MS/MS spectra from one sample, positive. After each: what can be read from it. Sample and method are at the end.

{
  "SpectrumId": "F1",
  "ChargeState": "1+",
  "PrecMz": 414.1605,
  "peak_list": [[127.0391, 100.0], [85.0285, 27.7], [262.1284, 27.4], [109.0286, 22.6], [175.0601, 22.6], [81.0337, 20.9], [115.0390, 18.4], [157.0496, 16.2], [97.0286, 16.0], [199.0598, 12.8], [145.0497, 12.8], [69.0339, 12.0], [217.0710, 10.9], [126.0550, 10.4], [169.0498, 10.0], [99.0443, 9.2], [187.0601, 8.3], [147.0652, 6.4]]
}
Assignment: Ion formula C15H28NO12+; adduct and structure open. Estimated probability 0.98. tR 0.4 min.
Peak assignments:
69.0339 C4H5O+
81.0337 C5H5O+
85.0285 C4H5O2+
97.0286 C5H5O2+
99.0443 C5H7O2+
109.0286 C6H5O2+
115.0390 C5H7O3+
127.0391 C6H7O3+
145.0497 C6H9O4+
147.0652 C6H11O4+
157.0496 C7H9O4+
169.0498 C8H9O4+
175.0601 C7H11O5+
187.0601 C8H11O5+
199.0598 C9H11O5+
217.0710 C9H13O6+
262.1284 C11H20NO6+

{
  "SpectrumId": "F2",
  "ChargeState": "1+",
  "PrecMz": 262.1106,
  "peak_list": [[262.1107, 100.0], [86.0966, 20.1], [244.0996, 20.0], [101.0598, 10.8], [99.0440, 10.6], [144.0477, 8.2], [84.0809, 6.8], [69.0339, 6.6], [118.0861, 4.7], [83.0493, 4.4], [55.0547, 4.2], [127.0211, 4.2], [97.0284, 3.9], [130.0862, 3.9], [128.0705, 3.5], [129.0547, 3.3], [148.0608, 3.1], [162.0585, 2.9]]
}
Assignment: Ion formula probably C11H20NO4S+. Estimated probability 0.74. tR 0.4 min.
Peak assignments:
55.0547 C4H7+
69.0339 C4H5O+
83.0493 C5H7O+
84.0809 C5H10N+
86.0966 C5H12N+
97.0284 C5H5O2+
99.0440 C5H7O2+
101.0598 C5H9O2+
118.0861 C5H12NO2+
127.0211 C6H7OS+
128.0705 C6H10NO2+
129.0547 C6H9O3+
130.0862 C6H12NO2+
144.0477 C6H10NOS+
148.0608 C5H10NO4+
162.0585 C6H12NO2S+
244.0996 C11H18NO3S+ (loss of H2O)
262.1107 C11H20NO4S+ (precursor)

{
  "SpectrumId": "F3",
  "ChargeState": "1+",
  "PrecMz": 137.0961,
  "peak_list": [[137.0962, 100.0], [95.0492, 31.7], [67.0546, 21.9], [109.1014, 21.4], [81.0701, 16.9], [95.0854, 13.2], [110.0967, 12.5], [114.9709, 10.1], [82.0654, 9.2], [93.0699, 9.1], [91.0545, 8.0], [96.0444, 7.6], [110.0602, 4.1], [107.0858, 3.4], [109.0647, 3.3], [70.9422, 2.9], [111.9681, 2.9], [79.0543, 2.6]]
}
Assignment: Ion formula C9H13O+; adduct and structure open. Estimated probability 1.00. tR 2.6 min.
Peak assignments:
67.0546 C5H7+ (loss of C4H6O)
79.0543 C6H7+ (loss of C3H6O)
81.0701 C6H9+ (loss of C3H4O)
91.0545 C7H7+ (loss of C2H6O)
93.0699 C7H9+ (loss of C2H4O)
95.0492 C6H7O+ (loss of C3H6)
95.0854 C7H11+ (loss of C2H2O)
107.0858 C8H11+ (loss of CH2O)
109.0647 C7H9O+ (loss of C2H4)
109.1014 C8H13+ (loss of CO)
137.0962 C9H13O+ (precursor)

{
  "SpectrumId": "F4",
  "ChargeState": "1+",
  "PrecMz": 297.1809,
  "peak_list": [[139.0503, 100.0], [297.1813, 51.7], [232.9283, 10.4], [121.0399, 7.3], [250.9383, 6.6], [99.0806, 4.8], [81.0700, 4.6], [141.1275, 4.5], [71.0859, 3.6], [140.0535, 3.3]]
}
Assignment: Ion formula probably C15H25N2O4+. Another ion of the same compound would help confirm this. Estimated probability 0.55. tR 2.8 min.
Peak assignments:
81.0700 C6H9+
99.0806 C6H11O+
121.0399 C6H5N2O+
139.0503 C6H7N2O2+
141.1275 C9H17O+
297.1813 C15H25N2O4+ (precursor)

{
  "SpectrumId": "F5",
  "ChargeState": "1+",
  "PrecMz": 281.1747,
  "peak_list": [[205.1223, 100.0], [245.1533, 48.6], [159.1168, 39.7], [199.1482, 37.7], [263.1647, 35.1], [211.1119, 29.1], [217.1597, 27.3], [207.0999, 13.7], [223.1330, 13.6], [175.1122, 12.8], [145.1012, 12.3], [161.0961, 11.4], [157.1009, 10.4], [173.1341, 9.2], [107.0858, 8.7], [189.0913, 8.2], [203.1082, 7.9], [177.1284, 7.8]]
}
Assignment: Likely formula C16H24O4 ([M+H]+, ion C16H25O4+). Estimated probability 0.72. tR 2.8 min.
Structure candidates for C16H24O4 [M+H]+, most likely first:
11% CC1CCCC=CC2CC(O)CC2C(O)C=CC(=O)O1
11% CC1CCC2C(C)C(=O)OC34CC23C1CCC(C)(O)O4
78% not listed
Peak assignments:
107.0858 C8H11+
145.1012 C11H13+
159.1168 C12H15+
161.0961 C11H13O+
175.1122 C12H15O+
177.1284 C12H17O+
199.1482 C15H19+ (loss of CH6O4)
205.1223 C13H17O2+ (loss of C3H8O2)
211.1119 C15H15O+ (loss of CH10O3)
217.1597 C15H21O+ (loss of CH2O2 + H2O)
223.1330 C13H19O3+ (loss of C3H6O)
245.1533 C16H21O2+ (loss of 2 H2O)
263.1647 C16H23O3+ (loss of H2O)

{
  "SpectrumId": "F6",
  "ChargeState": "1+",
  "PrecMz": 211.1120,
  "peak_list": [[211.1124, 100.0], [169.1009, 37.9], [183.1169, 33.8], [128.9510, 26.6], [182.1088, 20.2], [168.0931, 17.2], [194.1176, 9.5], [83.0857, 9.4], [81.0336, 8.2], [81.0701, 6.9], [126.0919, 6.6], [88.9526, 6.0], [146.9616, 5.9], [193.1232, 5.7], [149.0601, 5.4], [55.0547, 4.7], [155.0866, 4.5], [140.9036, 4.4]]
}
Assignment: Ion formula C15H15O+; adduct and structure open. Estimated probability 0.95. tR 2.8 min.
Peak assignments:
55.0547 C4H7+
81.0336 C5H5O+
81.0701 C6H9+
155.0866 C12H11+ (loss of C3H4O)
168.0931 C13H12+•
169.1009 C13H13+ (loss of C2H2O)
182.1088 C14H14+•
183.1169 C14H15+ (loss of CO)
211.1124 C15H15O+ (precursor)

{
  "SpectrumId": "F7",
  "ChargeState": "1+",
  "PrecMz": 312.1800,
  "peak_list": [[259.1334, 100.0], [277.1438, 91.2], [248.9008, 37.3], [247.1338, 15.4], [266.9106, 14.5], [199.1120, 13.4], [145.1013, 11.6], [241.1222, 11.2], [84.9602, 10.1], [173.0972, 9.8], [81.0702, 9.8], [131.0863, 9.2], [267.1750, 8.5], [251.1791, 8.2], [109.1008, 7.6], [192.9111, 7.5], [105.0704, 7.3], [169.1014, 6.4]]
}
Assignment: Likely formula C16H22O5 ([M+NH4]+, ion C16H26NO5+). Estimated probability 0.92. tR 3.3 min.
Peak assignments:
81.0702 C6H9+
105.0704 C8H9+
109.1008 C8H13+
131.0863 C10H11+
145.1013 C11H13+
169.1014 C13H13+
199.1120 C14H15O+
241.1222 C16H17O2+ (loss of H9NO3)
247.1338 C15H19O3+ (loss of CH7NO2)
259.1334 C16H19O3+ (loss of 2 H2O + NH3)
277.1438 C16H21O4+ (loss of H2O + NH3)

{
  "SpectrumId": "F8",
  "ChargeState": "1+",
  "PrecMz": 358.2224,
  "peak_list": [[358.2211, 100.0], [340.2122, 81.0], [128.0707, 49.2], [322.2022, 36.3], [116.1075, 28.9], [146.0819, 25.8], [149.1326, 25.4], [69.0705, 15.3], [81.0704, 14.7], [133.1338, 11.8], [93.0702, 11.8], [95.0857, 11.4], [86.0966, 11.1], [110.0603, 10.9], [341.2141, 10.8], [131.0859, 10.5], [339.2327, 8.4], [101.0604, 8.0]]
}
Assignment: Ion formula probably C18H32NO6+. Another ion of the same compound would help confirm this. Estimated probability 0.68. tR 3.6 min.
Peak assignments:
69.0705 C5H9+
81.0704 C6H9+
86.0966 C5H12N+
93.0702 C7H9+
95.0857 C7H11+
101.0604 C5H9O2+
110.0603 C6H8NO+
116.1075 C6H14NO+
128.0707 C6H10NO2+
131.0859 C10H11+
146.0819 C6H12NO3+
149.1326 C11H17+
322.2022 C18H28NO4+ (loss of 2 H2O)
340.2122 C18H30NO5+ (loss of H2O)
358.2211 C18H32NO6+ (precursor)

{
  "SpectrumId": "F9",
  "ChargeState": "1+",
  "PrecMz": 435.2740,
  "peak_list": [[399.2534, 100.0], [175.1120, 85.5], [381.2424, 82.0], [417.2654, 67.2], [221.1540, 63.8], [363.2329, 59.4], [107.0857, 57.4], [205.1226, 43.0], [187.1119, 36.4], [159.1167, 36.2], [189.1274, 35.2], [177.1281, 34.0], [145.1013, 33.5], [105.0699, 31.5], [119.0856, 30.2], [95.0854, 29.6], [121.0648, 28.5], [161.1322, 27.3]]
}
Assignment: Ion formula C25H39O6+; adduct and structure open. Estimated probability 0.99. tR 3.8 min.
Peak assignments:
95.0854 C7H11+
105.0699 C8H9+
107.0857 C8H11+
119.0856 C9H11+
121.0648 C8H9O+
145.1013 C11H13+
159.1167 C12H15+
161.1322 C12H17+
175.1120 C12H15O+
177.1281 C12H17O+
187.1119 C13H15O+
189.1274 C13H17O+
205.1226 C13H17O2+
221.1540 C14H21O2+
363.2329 C25H31O2+ (loss of H8O4)
381.2424 C25H33O3+ (loss of 3 H2O)
399.2534 C25H35O4+ (loss of 2 H2O)
417.2654 C25H37O5+ (loss of H2O)

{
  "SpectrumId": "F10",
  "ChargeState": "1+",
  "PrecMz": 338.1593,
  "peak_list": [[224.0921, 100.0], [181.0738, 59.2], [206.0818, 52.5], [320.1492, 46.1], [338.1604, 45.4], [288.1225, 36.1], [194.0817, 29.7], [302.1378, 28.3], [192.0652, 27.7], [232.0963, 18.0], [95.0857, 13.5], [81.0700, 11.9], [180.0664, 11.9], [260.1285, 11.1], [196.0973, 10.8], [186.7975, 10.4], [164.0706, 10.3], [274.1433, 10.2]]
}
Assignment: Likely formula C17H23NO6 ([M+H]+, ion C17H24NO6+). Estimated probability 0.80. tR 4.0 min.
Peak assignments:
81.0700 C6H9+
95.0857 C7H11+
164.0706 C9H10NO2+
180.0664 C9H10NO3+
181.0738 C9H11NO3+•
192.0652 C10H10NO3+
194.0817 C10H12NO3+
196.0973 C10H14NO3+
206.0818 C11H12NO3+
224.0921 C11H14NO4+
232.0963 C13H14NO3+
260.1285 C15H18NO3+ (loss of C2H6O3)
274.1433 C16H20NO3+ (loss of CH2O2 + H2O)
288.1225 C16H18NO4+ (loss of CH6O2)
302.1378 C17H20NO4+ (loss of 2 H2O)
320.1492 C17H22NO5+ (loss of H2O)
338.1604 C17H24NO6+ (precursor)

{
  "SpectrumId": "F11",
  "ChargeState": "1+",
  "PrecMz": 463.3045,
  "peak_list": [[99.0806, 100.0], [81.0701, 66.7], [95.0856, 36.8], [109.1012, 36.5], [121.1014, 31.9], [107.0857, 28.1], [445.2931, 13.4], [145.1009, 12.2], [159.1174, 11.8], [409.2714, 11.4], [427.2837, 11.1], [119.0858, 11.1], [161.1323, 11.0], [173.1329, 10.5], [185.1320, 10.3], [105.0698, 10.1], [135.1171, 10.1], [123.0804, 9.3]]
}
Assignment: Ion formula C27H43O6+; adduct and structure open. Estimated probability 0.98. tR 4.0 min.
Peak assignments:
81.0701 C6H9+
95.0856 C7H11+
99.0806 C6H11O+
105.0698 C8H9+
107.0857 C8H11+
109.1012 C8H13+
119.0858 C9H11+
121.1014 C9H13+
123.0804 C8H11O+
135.1171 C10H15+
145.1009 C11H13+
159.1174 C12H15+
161.1323 C12H17+
173.1329 C13H17+
185.1320 C14H17+
427.2837 C27H39O4+ (loss of 2 H2O)

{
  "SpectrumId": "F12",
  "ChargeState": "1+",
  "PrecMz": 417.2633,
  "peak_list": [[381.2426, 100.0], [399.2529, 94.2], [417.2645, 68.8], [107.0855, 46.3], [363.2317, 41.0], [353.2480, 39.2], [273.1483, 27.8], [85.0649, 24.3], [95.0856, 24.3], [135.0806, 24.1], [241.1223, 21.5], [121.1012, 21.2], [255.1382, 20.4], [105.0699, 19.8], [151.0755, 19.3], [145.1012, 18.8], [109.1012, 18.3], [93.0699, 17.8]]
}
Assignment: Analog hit: Gitoxigenin | CC12CCC(O)CC1CCC1C2CCC2(C)C(C3=CC(=O)OC3)C(O)CC12O | [M+H-H2O]+ | delta +44.0262 | +C2H4O. 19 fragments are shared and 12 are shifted. That gives C25H37O5+. The formula is firmer than the structure. tR 4.2 min.
Peak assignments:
93.0699 C7H9+
95.0856 C7H11+
105.0699 C8H9+
107.0855 C8H11+
109.1012 C8H13+
121.1012 C9H13+
135.0806 C9H11O+
145.1012 C11H13+
353.2480 C24H33O2+ (loss of CH2O2 + H2O)
363.2317 C25H31O2+ (loss of 3 H2O)
381.2426 C25H33O3+ (loss of 2 H2O)
399.2529 C25H35O4+ (loss of H2O)
417.2645 C25H37O5+ (precursor)

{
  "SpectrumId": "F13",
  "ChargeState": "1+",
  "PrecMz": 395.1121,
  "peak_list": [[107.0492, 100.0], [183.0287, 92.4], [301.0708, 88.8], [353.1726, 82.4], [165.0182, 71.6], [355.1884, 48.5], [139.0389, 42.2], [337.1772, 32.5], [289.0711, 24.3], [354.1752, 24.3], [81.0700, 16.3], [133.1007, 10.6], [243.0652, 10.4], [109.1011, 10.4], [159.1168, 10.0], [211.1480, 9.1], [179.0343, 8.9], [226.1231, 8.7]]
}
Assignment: Likely formula C22H18O7 ([M+H]+, ion C22H19O7+). Estimated probability 0.98. tR 4.6 min.
Peak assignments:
81.0700 C6H9+
107.0492 C7H7O+
133.1007 C10H13+
139.0389 C7H7O3+
165.0182 C8H5O4+
179.0343 C9H7O4+
183.0287 C8H7O5+
243.0652 C14H11O4+
289.0711 C15H13O6+
301.0708 C16H13O6+ (loss of C6H6O)

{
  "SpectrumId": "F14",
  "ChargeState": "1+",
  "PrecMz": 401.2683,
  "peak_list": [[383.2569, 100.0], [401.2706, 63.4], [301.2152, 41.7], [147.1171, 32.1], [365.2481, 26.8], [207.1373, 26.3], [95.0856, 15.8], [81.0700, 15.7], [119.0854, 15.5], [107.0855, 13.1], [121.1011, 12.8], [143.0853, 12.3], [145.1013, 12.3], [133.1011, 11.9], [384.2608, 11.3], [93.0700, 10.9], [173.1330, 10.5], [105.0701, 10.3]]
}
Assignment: Ion formula C25H37O4+; adduct and structure open. Estimated probability 0.99. tR 4.7 min.
Peak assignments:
81.0700 C6H9+
93.0700 C7H9+
95.0856 C7H11+
105.0701 C8H9+
107.0855 C8H11+
119.0854 C9H11+
121.1011 C9H13+
133.1011 C10H13+
143.0853 C11H11+
145.1013 C11H13+
147.1171 C11H15+
173.1330 C13H17+
207.1373 C13H19O2+
301.2152 C20H29O2+
365.2481 C25H33O2+ (loss of 2 H2O)
383.2569 C25H35O3+ (loss of H2O)
401.2706 C25H37O4+ (precursor)

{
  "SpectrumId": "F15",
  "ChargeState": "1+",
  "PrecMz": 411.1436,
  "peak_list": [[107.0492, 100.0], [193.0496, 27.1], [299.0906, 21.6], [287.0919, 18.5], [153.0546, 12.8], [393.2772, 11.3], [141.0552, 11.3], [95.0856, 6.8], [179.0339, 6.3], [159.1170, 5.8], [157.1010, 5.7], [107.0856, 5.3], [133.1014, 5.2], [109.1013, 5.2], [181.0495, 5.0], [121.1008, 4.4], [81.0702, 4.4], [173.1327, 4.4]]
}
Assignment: Likely formula C23H22O7 ([M+H]+, ion C23H23O7+). Estimated probability 0.96. tR 5.0 min.
Structure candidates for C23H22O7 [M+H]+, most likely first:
15% COc1cc(O)c(Cc2ccccc2O)c(O)c1C(=O)C(O)Cc1ccc(O)cc1 (in silico)
85% not listed
Peak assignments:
81.0702 C6H9+
95.0856 C7H11+
107.0492 C7H7O+
107.0856 C8H11+
109.1013 C8H13+
121.1008 C9H13+
133.1014 C10H13+
141.0552 C7H9O3+
153.0546 C8H9O3+
157.1010 C12H13+
159.1170 C12H15+
173.1327 C13H17+
179.0339 C9H7O4+
181.0495 C9H9O4+
193.0496 C10H9O4+
287.0919 C16H15O5+
299.0906 C17H15O5+

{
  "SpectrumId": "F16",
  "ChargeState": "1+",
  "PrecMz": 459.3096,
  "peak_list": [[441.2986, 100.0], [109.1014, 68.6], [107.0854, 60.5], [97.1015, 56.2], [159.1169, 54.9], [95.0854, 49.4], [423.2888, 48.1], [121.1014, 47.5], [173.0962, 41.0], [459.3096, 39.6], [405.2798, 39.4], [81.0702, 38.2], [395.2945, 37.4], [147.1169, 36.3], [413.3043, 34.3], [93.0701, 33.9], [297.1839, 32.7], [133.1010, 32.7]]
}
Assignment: Ion formula C28H43O5+; adduct and structure open. Estimated probability 0.98. tR 5.0 min.
Peak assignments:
81.0702 C6H9+
93.0701 C7H9+
95.0854 C7H11+
97.1015 C7H13+
107.0854 C8H11+
109.1014 C8H13+
121.1014 C9H13+
133.1010 C10H13+
147.1169 C11H15+
159.1169 C12H15+
173.0962 C12H13O+
297.1839 C20H25O2+
395.2945 C27H39O2+ (loss of CH2O2 + H2O)
405.2798 C28H37O2+ (loss of 3 H2O)
413.3043 C27H41O3+ (loss of CH2O2)
423.2888 C28H39O3+ (loss of 2 H2O)
441.2986 C28H41O4+ (loss of H2O)
459.3096 C28H43O5+ (precursor)

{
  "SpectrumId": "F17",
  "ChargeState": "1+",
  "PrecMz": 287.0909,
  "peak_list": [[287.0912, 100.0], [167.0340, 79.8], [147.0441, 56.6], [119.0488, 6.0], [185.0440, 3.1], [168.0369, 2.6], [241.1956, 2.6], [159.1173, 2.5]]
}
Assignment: Ion formula C16H15O5+; adduct and structure open. Estimated probability 1.00. tR 5.0 min.
Peak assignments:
119.0488 C8H7O+
147.0441 C9H7O2+
167.0340 C8H7O4+
287.0912 C16H15O5+ (precursor)

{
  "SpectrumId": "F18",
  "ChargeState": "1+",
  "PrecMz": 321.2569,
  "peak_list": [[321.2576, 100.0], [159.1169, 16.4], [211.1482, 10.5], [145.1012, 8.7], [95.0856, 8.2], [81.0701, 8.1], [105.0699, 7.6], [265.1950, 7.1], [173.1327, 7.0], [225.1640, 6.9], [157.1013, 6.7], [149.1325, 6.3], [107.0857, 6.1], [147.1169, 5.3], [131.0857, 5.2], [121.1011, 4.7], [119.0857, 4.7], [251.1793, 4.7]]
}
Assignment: Ion formula C24H33+; adduct and structure open. Another ion of the same compound would help confirm this. Estimated probability 0.95. tR 5.1 min.
Peak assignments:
81.0701 C6H9+
95.0856 C7H11+
105.0699 C8H9+
107.0857 C8H11+
119.0857 C9H11+
121.1011 C9H13+
131.0857 C10H11+
145.1012 C11H13+
147.1169 C11H15+
149.1325 C11H17+
157.1013 C12H13+
159.1169 C12H15+
173.1327 C13H17+
211.1482 C16H19+
225.1640 C17H21+ (loss of C7H12)
251.1793 C19H23+ (loss of C5H10)
265.1950 C20H25+ (loss of C4H8)
321.2576 C24H33+ (precursor)

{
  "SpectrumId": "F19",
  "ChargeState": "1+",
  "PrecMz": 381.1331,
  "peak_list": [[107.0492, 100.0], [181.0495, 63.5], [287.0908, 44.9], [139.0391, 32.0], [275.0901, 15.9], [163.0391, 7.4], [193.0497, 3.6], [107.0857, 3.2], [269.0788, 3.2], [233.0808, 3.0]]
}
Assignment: Likely formula C22H20O6 ([M+H]+, ion C22H21O6+). Likely class: Diarylheptanoids. Estimated probability 0.99. tR 5.2 min.
Structure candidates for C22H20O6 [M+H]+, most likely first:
17% O=C(CCc1ccc(O)cc1)c1c(O)cc(O)c(Cc2ccccc2O)c1O (in silico)
4% CC(=O)c1c(O)c(Cc2ccccc2O)c(O)c(Cc2ccccc2O)c1O
79% not listed
Peak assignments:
107.0492 C7H7O+
139.0391 C7H7O3+
163.0391 C9H7O3+
181.0495 C9H9O4+
287.0908 C16H15O5+ (loss of C6H6O)

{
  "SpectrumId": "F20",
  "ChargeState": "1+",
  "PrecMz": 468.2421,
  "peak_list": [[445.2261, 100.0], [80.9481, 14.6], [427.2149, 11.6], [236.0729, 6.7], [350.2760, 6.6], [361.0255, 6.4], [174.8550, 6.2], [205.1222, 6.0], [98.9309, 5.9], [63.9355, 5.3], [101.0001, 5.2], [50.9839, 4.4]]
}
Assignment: No confident match or formula. tR 5.5 min.

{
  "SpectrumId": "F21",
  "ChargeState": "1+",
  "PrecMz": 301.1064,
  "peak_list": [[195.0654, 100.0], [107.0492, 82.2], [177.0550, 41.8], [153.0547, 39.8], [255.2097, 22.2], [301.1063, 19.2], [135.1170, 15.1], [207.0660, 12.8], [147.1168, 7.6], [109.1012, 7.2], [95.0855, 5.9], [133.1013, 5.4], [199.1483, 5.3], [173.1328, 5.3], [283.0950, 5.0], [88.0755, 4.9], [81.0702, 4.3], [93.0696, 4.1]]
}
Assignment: Ion formula C17H17O5+; adduct and structure open. Estimated probability 1.00. tR 5.6 min.
Peak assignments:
81.0702 C6H9+
93.0696 C7H9+
95.0855 C7H11+
107.0492 C7H7O+
133.1013 C10H13+
153.0547 C8H9O3+
177.0550 C10H9O3+
195.0654 C10H11O4+
207.0660 C11H11O4+ (loss of C6H6O)
301.1063 C17H17O5+ (precursor)

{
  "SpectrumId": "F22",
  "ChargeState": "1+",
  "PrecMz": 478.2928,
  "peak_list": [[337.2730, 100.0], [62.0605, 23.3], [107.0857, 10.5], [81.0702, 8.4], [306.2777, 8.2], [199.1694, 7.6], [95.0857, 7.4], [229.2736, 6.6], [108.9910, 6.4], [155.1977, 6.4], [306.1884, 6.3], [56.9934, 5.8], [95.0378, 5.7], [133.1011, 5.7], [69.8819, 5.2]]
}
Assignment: LPE 18:2, C23H44NO7P, [M+H]+; lysophosphatidylethanolamine by its class-specific fragments. Double-bond position and branching are not determined. tR 6.0 min.
Peak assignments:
62.0605 C2H8NO+
81.0702 C6H9+
95.0857 C7H11+
107.0857 C8H11+
133.1011 C10H13+
199.1694 C12H23O2+
337.2730 C21H37O3+

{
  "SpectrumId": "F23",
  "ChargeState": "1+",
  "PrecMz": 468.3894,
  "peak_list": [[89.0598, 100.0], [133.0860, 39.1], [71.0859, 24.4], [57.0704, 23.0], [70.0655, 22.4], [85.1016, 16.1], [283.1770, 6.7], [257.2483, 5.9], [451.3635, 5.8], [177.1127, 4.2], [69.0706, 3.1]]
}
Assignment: Ion formula C24H54NO7+; adduct and structure open. Estimated probability 1.00. tR 7.1 min.
Peak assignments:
57.0704 C4H9+
71.0859 C5H11+
85.1016 C6H13+
257.2483 C16H33O2+
451.3635 C24H51O7+ (loss of NH3)

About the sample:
Sample origin: Rattus norvegicus
Instrument: Q Exactive
Preparation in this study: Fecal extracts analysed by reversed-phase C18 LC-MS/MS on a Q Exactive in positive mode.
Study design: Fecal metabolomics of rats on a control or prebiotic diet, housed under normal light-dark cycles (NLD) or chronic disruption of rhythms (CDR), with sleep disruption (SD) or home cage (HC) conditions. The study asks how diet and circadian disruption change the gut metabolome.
Setting: normal light-dark cycle
Material: feces
Treatment: prebiotic diet
Data set: ONR Primary - Rat - fecal
Accession: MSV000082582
